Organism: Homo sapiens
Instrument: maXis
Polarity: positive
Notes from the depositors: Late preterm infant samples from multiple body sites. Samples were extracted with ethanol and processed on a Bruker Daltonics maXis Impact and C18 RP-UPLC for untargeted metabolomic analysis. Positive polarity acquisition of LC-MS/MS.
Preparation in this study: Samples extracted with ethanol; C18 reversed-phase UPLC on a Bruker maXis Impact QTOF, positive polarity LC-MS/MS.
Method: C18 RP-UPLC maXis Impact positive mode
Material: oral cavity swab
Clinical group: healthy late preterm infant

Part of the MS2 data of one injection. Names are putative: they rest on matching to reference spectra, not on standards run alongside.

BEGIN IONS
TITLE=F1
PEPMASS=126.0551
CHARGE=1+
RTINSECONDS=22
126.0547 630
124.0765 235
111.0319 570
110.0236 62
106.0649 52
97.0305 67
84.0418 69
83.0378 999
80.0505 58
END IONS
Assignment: C6H8NO2+; most likely C6H7NO2 as [M+H]+. No structure assigned. Confidence 0.96.
Annotated peaks: 80.0505 C5H6N+ loss of CH2O2; 110.0236 C5H4NO2+ loss of CH4; 126.0547 C6H8NO2+ precursor

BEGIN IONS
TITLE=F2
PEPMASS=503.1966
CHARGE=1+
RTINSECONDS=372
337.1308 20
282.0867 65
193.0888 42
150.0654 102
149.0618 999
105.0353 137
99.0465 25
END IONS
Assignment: C26H31O10+; most likely C26H30O10 as [M+H]+. No structure assigned. Confidence 0.97.
Annotated peaks: 105.0353 C7H5O+; 149.0618 C9H9O2+
Structure candidates for C26H30O10 [M+H]+, most likely first: 22% O=C(CCC(=O)OCCOCCOC(=O)c1ccccc1)OCCOCCOC(=O)c1ccccc1 (in silico); 78% other

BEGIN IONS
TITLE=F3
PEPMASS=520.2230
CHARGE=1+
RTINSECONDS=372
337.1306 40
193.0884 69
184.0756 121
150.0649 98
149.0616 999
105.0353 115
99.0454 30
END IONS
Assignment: C26H34NO10+; most likely C26H30O10 as [M+NH4]+. No structure assigned. Class: Benzene and substituted derivatives. Confidence 0.97.
Annotated peaks: 105.0353 C7H5O+; 149.0616 C9H9O2+; 184.0756 C12H10NO+
Structure candidates for C26H30O10 [M+NH4]+, most likely first: 23% O=C(CCC(=O)OCCOCCOC(=O)c1ccccc1)OCCOCCOC(=O)c1ccccc1 (in silico); 77% other

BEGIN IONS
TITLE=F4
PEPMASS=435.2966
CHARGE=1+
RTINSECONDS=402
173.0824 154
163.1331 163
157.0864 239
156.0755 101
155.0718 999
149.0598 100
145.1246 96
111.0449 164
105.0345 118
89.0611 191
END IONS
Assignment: Tentative: Bis[2-(2-butoxyethoxy)ethyl] hexandioate (C22H42O8, [M+H]+), CCCCOCCOCCOC(=O)CCCCC(=O)OCCOCCOCCCC, or a close isomer.
Annotated peaks: 89.0611 C4H9O2+; 111.0449 C6H7O2+; 155.0718 C8H11O3+; 157.0864 C8H13O3+; 163.1331 C8H19O3+; 173.0824 C8H13O4+

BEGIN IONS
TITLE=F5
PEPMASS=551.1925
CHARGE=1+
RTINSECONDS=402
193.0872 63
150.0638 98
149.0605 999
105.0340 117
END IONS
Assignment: The ion is C30H31O10+. Confidence 0.99.
Annotated peaks: 105.0340 C7H5O+; 149.0605 C9H9O2+; 193.0872 C11H13O3+

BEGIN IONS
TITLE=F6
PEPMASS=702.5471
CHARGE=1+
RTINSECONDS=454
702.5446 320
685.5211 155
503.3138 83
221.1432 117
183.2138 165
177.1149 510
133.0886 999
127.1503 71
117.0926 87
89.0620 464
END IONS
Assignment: The ion is C35H76NO12+. Confidence 0.98.
Annotated peaks: 117.0926 C6H13O2+; 702.5446 C35H76NO12+ precursor

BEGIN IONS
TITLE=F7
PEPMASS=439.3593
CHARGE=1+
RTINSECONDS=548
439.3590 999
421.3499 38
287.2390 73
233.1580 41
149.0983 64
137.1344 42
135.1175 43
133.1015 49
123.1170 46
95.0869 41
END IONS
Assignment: C30H47O2+; most likely C30H46O2 as [M+H]+. No structure assigned. Class: Prenol lipids. Confidence 0.96.
Annotated peaks: 95.0869 C7H11+; 123.1170 C9H15+; 133.1015 C10H13+; 135.1175 C10H15+; 137.1344 C10H17+; 287.2390 C20H31O+; 421.3499 C30H45O+ loss of H2O; 439.3590 C30H47O2+ precursor
Structure candidates for C30H46O2 [M+H]+, most likely first: 6% Olean-12-ene-3,11-dione, CC1(C)CCC2(C)CCC3(C)C(=CC(=O)C4C5(C)CCC(=O)C(C)(C)C5CCC43C)C2C1; 4% CC1(CO)CCC2(C)CCC3(C)C(=CC(=O)C4C5(C)CC=CC(C)(C)C5CCC43C)C2C1; 3% CC1CCC2(C)CCC3(C)C(=CC(=O)C4C5(C)CCC(=O)C(C)(C)C5CCC43C)C2C1C; 87% other

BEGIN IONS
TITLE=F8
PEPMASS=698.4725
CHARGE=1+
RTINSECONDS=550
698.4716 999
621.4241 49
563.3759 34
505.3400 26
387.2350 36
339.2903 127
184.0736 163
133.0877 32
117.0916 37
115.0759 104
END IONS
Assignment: Lipid: PC 30:4 (C38H68NO8P, [M+H]+).
Annotated peaks: 115.0759 C6H11O2+; 117.0916 C6H13O2+; 184.0736 C5H15NO4P+; 339.2903 C21H39O3+; 563.3759 C29H56O8P+; 698.4716 C38H69NO8P+ precursor

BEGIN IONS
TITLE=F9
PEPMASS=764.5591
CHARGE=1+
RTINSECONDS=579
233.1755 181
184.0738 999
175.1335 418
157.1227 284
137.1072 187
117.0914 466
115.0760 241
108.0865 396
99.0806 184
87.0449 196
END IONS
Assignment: [M+H]+ of PC O-36:6, C44H78NO7P (rule-based lipid annotation).
Annotated peaks: 87.0449 C4H7O2+; 99.0806 C6H11O+; 115.0760 C6H11O2+; 117.0914 C6H13O2+; 157.1227 C9H17O2+; 175.1335 C9H19O3+; 184.0738 C5H15NO4P+; 233.1755 C12H25O4+

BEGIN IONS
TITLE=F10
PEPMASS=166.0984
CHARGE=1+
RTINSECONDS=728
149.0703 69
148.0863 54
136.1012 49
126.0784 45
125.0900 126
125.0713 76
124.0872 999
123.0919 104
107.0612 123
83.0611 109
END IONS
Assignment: C8H12N3O+; most likely C8H11N3O as [M+H]+. No structure assigned. Confidence 0.96.
Annotated peaks: 83.0611 C4H7N2+ loss of C4H5NO; 107.0612 C6H7N2+ loss of C2H5NO; 123.0919 C7H11N2+ loss of HNCO; 124.0872 C6H10N3+ loss of C2H2O; 125.0713 C6H9N2O+ loss of C2H3N; 148.0863 C8H10N3+ loss of H2O; 149.0703 C8H9N2O+ loss of NH3

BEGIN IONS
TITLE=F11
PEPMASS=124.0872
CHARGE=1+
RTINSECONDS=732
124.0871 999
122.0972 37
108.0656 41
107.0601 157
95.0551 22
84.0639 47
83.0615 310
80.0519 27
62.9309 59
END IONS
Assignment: The ion is C6H10N3+. Class: Diazines. Confidence 1.00.
Annotated peaks: 83.0615 C4H7N2+ loss of C2H3N; 107.0601 C6H7N2+ loss of NH3; 124.0871 C6H10N3+ precursor
